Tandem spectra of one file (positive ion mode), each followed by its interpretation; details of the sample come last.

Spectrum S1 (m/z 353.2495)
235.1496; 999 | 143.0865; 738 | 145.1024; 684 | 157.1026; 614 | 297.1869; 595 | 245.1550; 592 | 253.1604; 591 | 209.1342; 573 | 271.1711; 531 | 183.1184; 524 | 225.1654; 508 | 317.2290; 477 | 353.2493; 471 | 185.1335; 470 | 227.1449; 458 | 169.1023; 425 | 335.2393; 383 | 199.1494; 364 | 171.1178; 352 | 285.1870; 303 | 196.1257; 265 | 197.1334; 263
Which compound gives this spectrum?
The ion is C24H33O2+. Class: Steroids and steroid derivatives. Retention 3.3 min.

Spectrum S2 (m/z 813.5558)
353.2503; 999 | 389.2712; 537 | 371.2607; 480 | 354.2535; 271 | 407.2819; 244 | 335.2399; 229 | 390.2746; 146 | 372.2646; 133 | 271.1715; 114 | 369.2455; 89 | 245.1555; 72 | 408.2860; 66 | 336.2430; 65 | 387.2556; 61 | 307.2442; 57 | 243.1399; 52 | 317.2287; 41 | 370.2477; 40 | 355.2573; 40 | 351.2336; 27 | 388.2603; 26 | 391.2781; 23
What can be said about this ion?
The ion is C48H77O10+. Class: Steroids and steroid derivatives. Retention 3.3 min.

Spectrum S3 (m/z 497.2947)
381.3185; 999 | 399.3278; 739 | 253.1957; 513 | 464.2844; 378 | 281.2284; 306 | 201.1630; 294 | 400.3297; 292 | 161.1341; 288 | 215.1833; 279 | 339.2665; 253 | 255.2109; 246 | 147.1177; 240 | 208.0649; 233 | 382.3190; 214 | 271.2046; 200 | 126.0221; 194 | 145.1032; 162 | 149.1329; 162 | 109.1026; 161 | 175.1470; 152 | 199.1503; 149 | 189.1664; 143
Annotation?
The ion is C27H45O6S+. Class: Steroids and steroid derivatives. Retention 4.0 min.

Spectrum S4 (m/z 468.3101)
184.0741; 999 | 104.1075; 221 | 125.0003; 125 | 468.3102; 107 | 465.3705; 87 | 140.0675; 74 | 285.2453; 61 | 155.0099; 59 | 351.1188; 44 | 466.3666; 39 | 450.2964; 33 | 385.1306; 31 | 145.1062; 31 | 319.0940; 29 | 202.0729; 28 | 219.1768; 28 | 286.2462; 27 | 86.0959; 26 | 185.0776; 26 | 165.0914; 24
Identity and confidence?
LPC 14:0, C22H46NO7P, [M+H]+; lysophosphatidylcholine by its class-specific fragments. Retention 4.2 min.

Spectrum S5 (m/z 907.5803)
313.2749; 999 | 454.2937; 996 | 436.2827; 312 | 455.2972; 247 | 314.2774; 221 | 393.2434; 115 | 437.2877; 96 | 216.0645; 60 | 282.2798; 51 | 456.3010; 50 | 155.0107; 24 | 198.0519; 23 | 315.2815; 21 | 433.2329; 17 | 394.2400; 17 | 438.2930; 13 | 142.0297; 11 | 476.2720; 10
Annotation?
The ion is C42H89N2O14P2+. Class: Glycerophospholipids. Retention 4.8 min.

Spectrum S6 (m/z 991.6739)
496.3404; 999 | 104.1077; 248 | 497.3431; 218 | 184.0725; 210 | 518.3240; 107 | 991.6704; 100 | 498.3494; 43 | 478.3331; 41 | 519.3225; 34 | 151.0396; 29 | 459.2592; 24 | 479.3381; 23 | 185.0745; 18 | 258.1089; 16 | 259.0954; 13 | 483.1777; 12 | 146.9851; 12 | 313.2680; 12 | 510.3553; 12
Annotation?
Fragment formulas: 184.0725 C5H15NO4P+, 104.1077 C5H14NO+. The ion is C48H101N2O14P2+. Class: Glycerophospholipids. Retention 4.9 min.

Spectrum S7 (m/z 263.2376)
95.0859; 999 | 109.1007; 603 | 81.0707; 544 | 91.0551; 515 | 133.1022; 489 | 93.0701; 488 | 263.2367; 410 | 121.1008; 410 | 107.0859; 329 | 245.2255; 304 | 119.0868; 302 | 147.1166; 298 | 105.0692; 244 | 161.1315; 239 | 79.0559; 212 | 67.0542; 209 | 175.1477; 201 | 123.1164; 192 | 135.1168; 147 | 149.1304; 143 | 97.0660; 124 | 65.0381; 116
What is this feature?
Peaks explained: 109.1007 C8H13+, 95.0859 C7H11+, 81.0707 C6H9+. The ion is C18H31O+. Class: Fatty Acyls. Retention 5.1 min.

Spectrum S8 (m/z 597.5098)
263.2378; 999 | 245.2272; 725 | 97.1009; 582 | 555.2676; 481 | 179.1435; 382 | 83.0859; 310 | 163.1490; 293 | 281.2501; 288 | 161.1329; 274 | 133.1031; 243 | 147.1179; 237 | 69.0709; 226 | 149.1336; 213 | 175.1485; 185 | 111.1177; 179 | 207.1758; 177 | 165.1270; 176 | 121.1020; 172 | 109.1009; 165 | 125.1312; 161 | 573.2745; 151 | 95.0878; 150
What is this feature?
Main product ions: 263.2378 C18H31O+, 245.2272 C18H29+. The ion is C36H69O6+. Class: Fatty Acyls. Retention 5.1 min.

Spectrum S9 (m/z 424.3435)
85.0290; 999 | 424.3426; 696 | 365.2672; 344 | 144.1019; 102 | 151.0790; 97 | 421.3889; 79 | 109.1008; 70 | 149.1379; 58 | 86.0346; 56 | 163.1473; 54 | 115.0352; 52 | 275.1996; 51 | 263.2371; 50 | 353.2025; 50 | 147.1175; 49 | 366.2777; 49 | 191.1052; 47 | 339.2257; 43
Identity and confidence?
Assigned ions: 365.2672 C22H37O4+, 144.1019 C7H14NO2+, 109.1008 C8H13+, 85.0290 C4H5O2+. Lipid: CAR 18:2 (C25H45NO4, [M+H]+). Retention 5.4 min.

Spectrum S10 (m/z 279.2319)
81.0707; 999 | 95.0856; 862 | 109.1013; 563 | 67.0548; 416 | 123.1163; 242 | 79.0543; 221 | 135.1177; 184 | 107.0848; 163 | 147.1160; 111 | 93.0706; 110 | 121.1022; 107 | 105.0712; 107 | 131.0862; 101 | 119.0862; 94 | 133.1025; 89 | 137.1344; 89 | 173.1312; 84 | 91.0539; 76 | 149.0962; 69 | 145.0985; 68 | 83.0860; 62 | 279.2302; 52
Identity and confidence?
Fragment formulas: 123.1163 C9H15+, 109.1013 C8H13+, 95.0856 C7H11+, 81.0707 C6H9+, 79.0543 C6H7+, 67.0548 C5H7+. The ion is C18H31O2+. Class: Fatty Acyls. Retention 6.1 min.

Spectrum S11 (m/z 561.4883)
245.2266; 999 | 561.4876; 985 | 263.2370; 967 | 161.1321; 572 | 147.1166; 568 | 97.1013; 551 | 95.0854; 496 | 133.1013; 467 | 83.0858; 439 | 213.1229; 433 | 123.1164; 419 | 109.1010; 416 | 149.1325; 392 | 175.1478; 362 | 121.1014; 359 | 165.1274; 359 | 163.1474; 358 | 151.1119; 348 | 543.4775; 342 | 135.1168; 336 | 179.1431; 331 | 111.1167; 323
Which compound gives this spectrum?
Peaks explained: 263.2370 C18H31O+, 245.2266 C18H29+, 161.1321 C12H17+, 147.1166 C11H15+. The ion is C36H65O4+. Class: Fatty Acyls. Retention 6.6 min.

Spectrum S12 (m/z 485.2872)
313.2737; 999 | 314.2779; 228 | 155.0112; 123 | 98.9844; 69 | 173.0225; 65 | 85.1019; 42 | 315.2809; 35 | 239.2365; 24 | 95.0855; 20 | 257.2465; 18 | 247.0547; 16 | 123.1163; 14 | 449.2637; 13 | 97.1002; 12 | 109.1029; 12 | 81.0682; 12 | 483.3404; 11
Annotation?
Lipid LPG 16:0 (C22H45O9P, [M+H]+), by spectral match. Belongs to lysophosphatidylglycerol. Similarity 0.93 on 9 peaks. Retention 7.5 min.

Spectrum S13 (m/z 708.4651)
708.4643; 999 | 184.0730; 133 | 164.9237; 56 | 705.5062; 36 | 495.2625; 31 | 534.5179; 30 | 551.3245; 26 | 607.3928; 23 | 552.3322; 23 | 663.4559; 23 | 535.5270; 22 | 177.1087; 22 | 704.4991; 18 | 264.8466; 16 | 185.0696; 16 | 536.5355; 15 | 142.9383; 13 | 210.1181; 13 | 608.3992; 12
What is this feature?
Assigned ions: 607.3928 C38H56O4P+, 184.0730 C5H15NO4P+. Precursor ion composition C39H67NO8P+; no structure assigned. Retention 7.6 min.

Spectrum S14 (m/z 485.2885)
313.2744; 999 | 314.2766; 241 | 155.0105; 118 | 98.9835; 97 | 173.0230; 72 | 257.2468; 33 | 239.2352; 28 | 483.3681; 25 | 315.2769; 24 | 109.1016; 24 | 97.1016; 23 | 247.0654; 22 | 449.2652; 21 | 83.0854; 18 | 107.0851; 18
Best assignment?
C22H45O9P, seen as [M+H]+: LPG 16:0. Compound class: lysophosphatidylglycerol. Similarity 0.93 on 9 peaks. Retention 8.0 min.

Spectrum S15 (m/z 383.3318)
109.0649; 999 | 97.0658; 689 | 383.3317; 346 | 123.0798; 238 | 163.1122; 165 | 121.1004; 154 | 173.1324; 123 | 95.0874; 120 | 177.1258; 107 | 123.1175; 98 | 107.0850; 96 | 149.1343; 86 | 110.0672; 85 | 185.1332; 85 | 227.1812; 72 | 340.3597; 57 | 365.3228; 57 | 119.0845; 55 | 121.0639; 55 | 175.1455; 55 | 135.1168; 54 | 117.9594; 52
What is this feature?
The ion is C27H43O+. Class: Steroids and steroid derivatives. Retention 8.5 min.
Candidates for C27H42O [M+H]+, with the chance of each: 30% CC(C)=CCCC(C)C1CCC2C3CC=C4CC(=O)CCC4(C)C3CCC12C; 6% CCC(C)C=CC(C)C1CCC2C3CCC4=CC(=O)CCC4(C)C3CCC12C; 64% other

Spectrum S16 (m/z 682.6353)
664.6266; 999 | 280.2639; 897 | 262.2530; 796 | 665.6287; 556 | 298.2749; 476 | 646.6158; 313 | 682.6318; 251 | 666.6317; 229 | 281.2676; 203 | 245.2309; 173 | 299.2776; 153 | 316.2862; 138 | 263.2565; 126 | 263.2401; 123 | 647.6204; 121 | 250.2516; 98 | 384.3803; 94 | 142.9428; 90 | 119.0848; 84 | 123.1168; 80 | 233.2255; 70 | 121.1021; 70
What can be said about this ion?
Peaks explained: 664.6266 C42H82NO4+, 280.2639 C18H34NO+, 262.2530 C18H32N+. C42H84NO5+; most likely C42H83NO5 as [M+H]+. No structure assigned. Class: Sphingolipids. Retention 8.6 min.

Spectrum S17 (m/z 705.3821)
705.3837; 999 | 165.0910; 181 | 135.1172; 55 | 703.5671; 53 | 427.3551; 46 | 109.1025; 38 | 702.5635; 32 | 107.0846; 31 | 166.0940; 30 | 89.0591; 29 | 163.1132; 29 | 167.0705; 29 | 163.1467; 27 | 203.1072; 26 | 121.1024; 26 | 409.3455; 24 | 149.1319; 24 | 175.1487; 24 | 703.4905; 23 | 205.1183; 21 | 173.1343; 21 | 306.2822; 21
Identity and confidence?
Level 4: C43H49FN4O4 | [M+H]+. Retention 9.3 min.
